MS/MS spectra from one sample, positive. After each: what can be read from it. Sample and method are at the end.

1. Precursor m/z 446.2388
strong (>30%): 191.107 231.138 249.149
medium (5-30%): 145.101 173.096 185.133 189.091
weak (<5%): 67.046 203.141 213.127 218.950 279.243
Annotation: Likely formula C21H32O9 ([M+NH4]+, ion C21H36NO9+). Estimated probability 0.99. Retention 4.5 min.

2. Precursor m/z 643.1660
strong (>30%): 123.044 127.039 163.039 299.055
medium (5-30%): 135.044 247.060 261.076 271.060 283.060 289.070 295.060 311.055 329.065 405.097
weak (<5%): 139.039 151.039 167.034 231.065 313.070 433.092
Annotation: Likely formula C31H30O15 ([M+H]+, ion C31H31O15+). Estimated probability 0.96. Retention 4.5 min.

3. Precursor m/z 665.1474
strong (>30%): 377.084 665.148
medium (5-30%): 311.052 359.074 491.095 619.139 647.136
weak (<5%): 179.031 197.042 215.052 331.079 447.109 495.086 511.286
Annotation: Likely formula C31H30O15 ([M+Na]+, ion C31H30NaO15+). Estimated probability 0.94. Retention 4.5 min.

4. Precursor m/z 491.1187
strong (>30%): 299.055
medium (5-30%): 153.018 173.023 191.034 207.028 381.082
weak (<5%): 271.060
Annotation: Ion formula C23H23O12+; adduct and structure open. Estimated probability 0.97. Retention 4.5 min.

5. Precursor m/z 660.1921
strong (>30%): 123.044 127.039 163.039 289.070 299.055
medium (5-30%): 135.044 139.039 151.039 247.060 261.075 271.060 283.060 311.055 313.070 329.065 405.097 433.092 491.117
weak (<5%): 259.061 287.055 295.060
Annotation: Likely formula C31H30O15 ([M+NH4]+, ion C31H34NO15+). Estimated probability 0.94. Retention 4.5 min.

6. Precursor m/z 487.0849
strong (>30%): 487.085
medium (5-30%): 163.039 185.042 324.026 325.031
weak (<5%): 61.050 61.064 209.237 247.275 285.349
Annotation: Hyperoside, O=c1c(OC2OC(CO)C(O)C(O)C2O)c(-c2ccc(O)c(O)c2)oc2cc(O)cc(O)c12 or a close isomer (C21H20O12, [M+Na]+). Estimated probability 0.94. Retention 4.6 min.
Chance of each structure for C21H20O12 [M+Na]+: 30% Hyperoside, O=c1c(OC2OC(CO)C(O)C(O)C2O)c(-c2ccc(O)c(O)c2)oc2cc(O)cc(O)c12; 9% Isoquercitroside, O=c1c(OC2OC(C(O)CO)C(O)C2O)c(-c2ccc(O)c(O)c2)oc2cc(O)cc(O)c12; 3% O=c1c(OC2OC(CO)C(O)C(O)C2O)c(-c2cc(O)cc(O)c2)oc2cc(O)cc(O)c12; 58% none of these

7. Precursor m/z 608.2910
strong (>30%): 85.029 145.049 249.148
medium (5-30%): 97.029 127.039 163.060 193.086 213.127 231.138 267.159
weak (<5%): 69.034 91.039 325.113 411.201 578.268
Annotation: Likely formula C27H42O14 ([M+NH4]+, ion C27H46NO14+). Estimated probability 0.99. Retention 4.6 min.

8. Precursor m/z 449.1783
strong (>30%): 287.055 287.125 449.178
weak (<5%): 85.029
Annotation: Likely formula C21H30O9 ([M+Na]+, ion C21H30NaO9+). Estimated probability 0.99. Retention 4.6 min.

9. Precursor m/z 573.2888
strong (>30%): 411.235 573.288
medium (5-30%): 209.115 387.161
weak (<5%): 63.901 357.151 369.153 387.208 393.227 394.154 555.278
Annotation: Likely formula C26H46O12 ([M+Na]+, ion C26H46NaO12+). Estimated probability 0.98. Retention 4.6 min.

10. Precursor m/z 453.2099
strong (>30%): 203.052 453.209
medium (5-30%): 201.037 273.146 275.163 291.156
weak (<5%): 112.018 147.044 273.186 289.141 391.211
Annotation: Likely formula C21H34O9 ([M+Na]+, ion C21H34NaO9+). Class: Prenol lipids. Estimated probability 0.95. Retention 4.7 min.

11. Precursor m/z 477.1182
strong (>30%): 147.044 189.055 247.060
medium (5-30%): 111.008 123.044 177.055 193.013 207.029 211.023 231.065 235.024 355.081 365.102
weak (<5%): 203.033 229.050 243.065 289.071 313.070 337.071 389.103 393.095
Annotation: Likely formula C26H20O9 ([M+H]+, ion C26H21O9+). Estimated probability 0.99. Retention 4.7 min.

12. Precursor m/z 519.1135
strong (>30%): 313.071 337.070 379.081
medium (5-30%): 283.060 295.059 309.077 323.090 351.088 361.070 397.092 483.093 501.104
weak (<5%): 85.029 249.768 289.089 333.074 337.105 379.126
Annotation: Likely formula C24H22O13 ([M+H]+, ion C24H23O13+). Estimated probability 0.98. Retention 4.8 min.
Chance of each structure for C24H22O13 [M+H]+: 11% O=C(O)CC(=O)OCC1OC(c2c(O)cc(O)c3c(=O)cc(-c4ccc(O)cc4)oc23)C(O)C(O)C1O; 9% O=C(O)CC(=O)OCC1OC(c2c(O)cc3oc(-c4ccc(O)cc4)cc(=O)c3c2O)C(O)C(O)C1O (in silico); 80% none of these

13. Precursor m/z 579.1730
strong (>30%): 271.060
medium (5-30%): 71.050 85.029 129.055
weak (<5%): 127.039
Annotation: Ion formula C27H31O14+; adduct and structure open. Estimated probability 1.00. Retention 4.9 min.

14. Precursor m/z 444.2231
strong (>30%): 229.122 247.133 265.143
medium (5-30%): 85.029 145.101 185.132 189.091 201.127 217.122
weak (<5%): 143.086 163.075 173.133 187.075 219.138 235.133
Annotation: Likely formula C21H30O9 ([M+NH4]+, ion C21H34NO9+). Estimated probability 0.96. Retention 4.9 min.

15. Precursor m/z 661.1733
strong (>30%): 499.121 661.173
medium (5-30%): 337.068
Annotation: Ion formula C29H34NaO16+; adduct and structure open. Estimated probability 0.99. Retention 4.9 min.

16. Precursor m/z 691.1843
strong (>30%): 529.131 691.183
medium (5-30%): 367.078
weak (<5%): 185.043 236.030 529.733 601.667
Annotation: Ion formula C30H36NaO17+; adduct and structure open. Estimated probability 0.97. Retention 5.0 min.
Chance of each structure for C30H36O17 [M+Na]+: 12% COc1ccc(-c2oc3cc(COC4OC(CO)C(O)C(O)C4OC4OC(CO)C(O)C(O)C4O)cc(O)c3c(=O)c2O)cc1OC; 88% none of these

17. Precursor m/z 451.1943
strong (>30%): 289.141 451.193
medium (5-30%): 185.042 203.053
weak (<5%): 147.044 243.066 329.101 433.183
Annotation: Likely formula C21H32O9 ([M+Na]+, ion C21H32NaO9+). Estimated probability 0.96. Retention 5.0 min.

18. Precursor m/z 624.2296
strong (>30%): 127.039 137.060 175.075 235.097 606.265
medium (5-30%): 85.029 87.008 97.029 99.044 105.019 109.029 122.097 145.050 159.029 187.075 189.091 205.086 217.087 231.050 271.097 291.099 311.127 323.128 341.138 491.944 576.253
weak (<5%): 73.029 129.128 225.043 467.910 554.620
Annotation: Likely formula C29H34O14 ([M+NH4]+, ion C29H38NO14+). Estimated probability 0.98. Retention 5.0 min.
Chance of each structure for C29H34O14 [M+NH4]+: 15% COc1cc(C2OCC3C(c4ccc(OC5OC(COC(=O)CC(=O)O)C(O)C(O)C5O)c(OC)c4)OCC23)ccc1O (in silico); 85% none of these

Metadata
Source: Neoblechnum brasiliense
Acquired on: Orbitrap Fusion
Setting: botanical garden, adult live plants
Material: leaf
Title: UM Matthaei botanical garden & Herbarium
Keywords: Plant peptides
